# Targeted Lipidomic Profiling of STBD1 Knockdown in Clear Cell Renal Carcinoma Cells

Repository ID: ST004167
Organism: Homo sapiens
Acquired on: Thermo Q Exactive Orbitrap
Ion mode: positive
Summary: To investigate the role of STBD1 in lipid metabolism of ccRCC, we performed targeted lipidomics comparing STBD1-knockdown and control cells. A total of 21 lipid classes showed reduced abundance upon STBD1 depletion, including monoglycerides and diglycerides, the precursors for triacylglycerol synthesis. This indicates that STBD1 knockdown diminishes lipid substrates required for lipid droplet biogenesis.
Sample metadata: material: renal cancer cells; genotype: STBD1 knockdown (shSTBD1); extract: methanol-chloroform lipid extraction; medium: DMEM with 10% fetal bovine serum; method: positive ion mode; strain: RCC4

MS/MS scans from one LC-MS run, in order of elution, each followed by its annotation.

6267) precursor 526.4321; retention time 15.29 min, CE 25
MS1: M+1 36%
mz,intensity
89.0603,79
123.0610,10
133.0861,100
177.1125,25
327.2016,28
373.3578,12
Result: Likely formula C27H56O8 ([M+NH4]+, ion C27H60NO8+). Class: Organooxygen compounds. (p = 0.97).
Ranked candidates for C27H56O8 [M+NH4]+: 19% CCCCCCCCCCCCCOCCOCCOCCOCCOCCOCCOCCO; 10% CCCCCCCCCCCC(C)OCCOCCOCCOCCOCCOCCOCCO (in silico); 71% not listed

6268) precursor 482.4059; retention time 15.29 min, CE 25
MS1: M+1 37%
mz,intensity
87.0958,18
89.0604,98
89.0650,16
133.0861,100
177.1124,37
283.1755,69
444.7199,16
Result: Likely formula C25H52O7 ([M+NH4]+, ion C25H56NO7+). Class: Organooxygen compounds. (p = 0.92).
Ranked candidates for C25H52O7 [M+NH4]+: 28% CCCCCCCCCCCCCOCCOCCOCCOCCOCCOCCO; 6% CCCCCCCCCCCC(C)OCCOCCOCCOCCOCCOCCO (in silico); 66% not listed

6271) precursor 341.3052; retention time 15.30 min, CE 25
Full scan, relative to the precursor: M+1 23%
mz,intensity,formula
95.0862,100,C7H11+
97.1019,47,C7H13+
109.1018,59,C8H13+
183.1962,41,
341.3055,64,C21H41O3+ (precursor)
Result: Composition C21H41O3+; not identified further. (p = 0.99).
Ranked candidates for C21H40O3 [M+H]+: 12% Glycidyl stearate, CCCCCCCCCCCCCCCCCC(=O)OCC1CO1; 88% not listed

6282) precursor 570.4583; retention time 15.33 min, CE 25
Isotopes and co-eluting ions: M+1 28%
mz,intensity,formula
81.0704,18,C6H9+
85.1020,14,C6H13+
89.0603,100,C4H9O2+
133.0863,81,C6H13O3+
177.1119,34,
214.8496,12,
221.7433,11,
253.2056,12,
258.0684,13,
321.1499,12,
371.2253,28,
Result: Likely formula C29H60O9 ([M+NH4]+, ion C29H64NO9+). Class: Organooxygen compounds. (p = 0.92).
Ranked candidates for C29H60O9 [M+NH4]+: 26% CCCCCCCCCCCC(C)OCCOCCOCCOCCOCCOCCOCCOCCO; 14% CCCCCCCCCCCCCOCCOCCOCCOCCOCCOCCOCCOCCO; 4% CCCCCCCCCCC(CC)OCCOCCOCCOCCOCCOCCOCCOCCO (in silico); 3% CCCCCCC(CCCCCC)OCCOCCOCCOCCOCCOCCOCCOCCO (in silico); 53% not listed

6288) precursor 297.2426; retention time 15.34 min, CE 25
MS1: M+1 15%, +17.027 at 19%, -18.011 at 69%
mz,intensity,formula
79.0552,9,C6H7+
81.0705,17,C6H9+
95.0862,35,C7H11+
109.1014,23,C8H13+
121.1015,21,C9H13+
135.1170,13,C10H15+
141.1279,12,C9H17O+
157.0743,9,
169.1586,12,C11H21O+
183.1746,10,C12H23O+
243.2114,11,C18H27+
251.2362,15,
261.2224,15,C18H29O+
279.2324,100,C18H31O2+
297.2422,17,C18H33O3+ (precursor)
Result: Composition C18H33O3+; not identified further. (p = 1.00)

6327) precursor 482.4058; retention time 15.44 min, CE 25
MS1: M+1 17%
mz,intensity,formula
89.0606,100,
96.0748,14,
133.0862,92,
177.1125,22,
267.1654,12,
283.1765,71,C12H27O7+
447.0121,15,
Result: Likely formula C25H52O7 ([M+NH4]+, ion C25H56NO7+). Class: Organooxygen compounds. (p = 0.92).
Ranked candidates for C25H52O7 [M+NH4]+: 28% CCCCCCCCCCCCCOCCOCCOCCOCCOCCOCCO; 6% CCCCCCCCCCCC(C)OCCOCCOCCOCCOCCOCCO (in silico); 66% not listed

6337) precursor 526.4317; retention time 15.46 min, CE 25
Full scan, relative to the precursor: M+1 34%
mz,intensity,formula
89.0603,72,
130.0250,12,
133.0860,100,
177.1121,38,
278.8198,10,
327.2024,59,C14H31O8+
423.0175,14,
Result: Likely formula C27H56O8 ([M+NH4]+, ion C27H60NO8+). Class: Organooxygen compounds. (p = 0.97).
Ranked candidates for C27H56O8 [M+NH4]+: 19% CCCCCCCCCCCCCOCCOCCOCCOCCOCCOCCOCCO; 10% CCCCCCCCCCCC(C)OCCOCCOCCOCCOCCOCCOCCO (in silico); 71% not listed

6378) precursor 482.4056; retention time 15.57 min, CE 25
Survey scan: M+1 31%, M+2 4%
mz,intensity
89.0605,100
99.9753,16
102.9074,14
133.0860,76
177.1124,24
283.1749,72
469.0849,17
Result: Likely formula C25H52O7 ([M+NH4]+, ion C25H56NO7+). Class: Organooxygen compounds. (p = 0.92).
Ranked candidates for C25H52O7 [M+NH4]+: 28% CCCCCCCCCCCCCOCCOCCOCCOCCOCCOCCO; 6% CCCCCCCCCCCC(C)OCCOCCOCCOCCOCCOCCO (in silico); 66% not listed

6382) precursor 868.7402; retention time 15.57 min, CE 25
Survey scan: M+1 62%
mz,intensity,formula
79.0551,19,C6H7+
81.0705,48,C6H9+
83.0863,20,C6H11+
95.0858,35,C7H11+
109.1016,20,C8H13+
142.9176,18,
145.1007,20,
201.1637,39,
311.2623,17,C22H33N+•
437.1444,19,
509.1699,17,
549.4890,100,C35H65O4+
580.2621,39,
749.4583,16,
814.4237,16,
Result: Tentative composition C55H98NO6+.

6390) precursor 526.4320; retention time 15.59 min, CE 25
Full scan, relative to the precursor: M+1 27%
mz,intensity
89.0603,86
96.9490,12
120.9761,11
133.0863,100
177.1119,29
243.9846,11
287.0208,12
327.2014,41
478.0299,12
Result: Likely formula C27H56O8 ([M+NH4]+, ion C27H60NO8+). Class: Organooxygen compounds. (p = 0.96).
Ranked candidates for C27H56O8 [M+NH4]+: 19% CCCCCCCCCCCCCOCCOCCOCCOCCOCCOCCOCCO; 10% CCCCCCCCCCCC(C)OCCOCCOCCOCCOCCOCCOCCO (in silico); 71% not listed

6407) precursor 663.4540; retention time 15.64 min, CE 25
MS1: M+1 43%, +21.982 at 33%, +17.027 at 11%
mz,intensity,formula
383.1407,3,
439.2044,20,C26H32O4P+
495.2663,100,
551.3292,65,C34H48O4P+
607.3926,29,C38H56O4P+
663.4507,7,C42H64O4P+ (precursor)
Result: Level 2: Tris(2,4-di-tert-butylphenyl)phosphate | C42H63O4P | [M+H]+ | CC(C)(C)c1ccc(OP(=O)(Oc2ccc(C(C)(C)C)cc2C(C)(C)C)Oc2ccc(C(C)(C)C)cc2C(C)(C)C)c(C(C)(C)C)c1. Belongs to Organic phosphoric acids and derivatives.

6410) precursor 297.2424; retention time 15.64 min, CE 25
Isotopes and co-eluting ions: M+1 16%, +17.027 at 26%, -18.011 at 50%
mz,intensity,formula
81.0704,19,C6H9+
85.1016,16,C6H13+
91.0359,11,
93.0706,15,C7H9+
95.0861,33,C7H11+
107.0860,12,C8H11+
109.1015,17,C8H13+
113.0965,12,C7H13O+
121.1011,18,C9H13+
131.9395,12,
135.1169,16,C10H15+
233.2273,13,C17H29+
243.2115,19,C18H27+
251.2382,15,C17H31O+
261.2215,18,
279.2323,100,C18H31O2+
297.2429,17,C18H33O3+ (precursor)
Result: Composition C18H33O3+; not identified further. (p = 1.00)
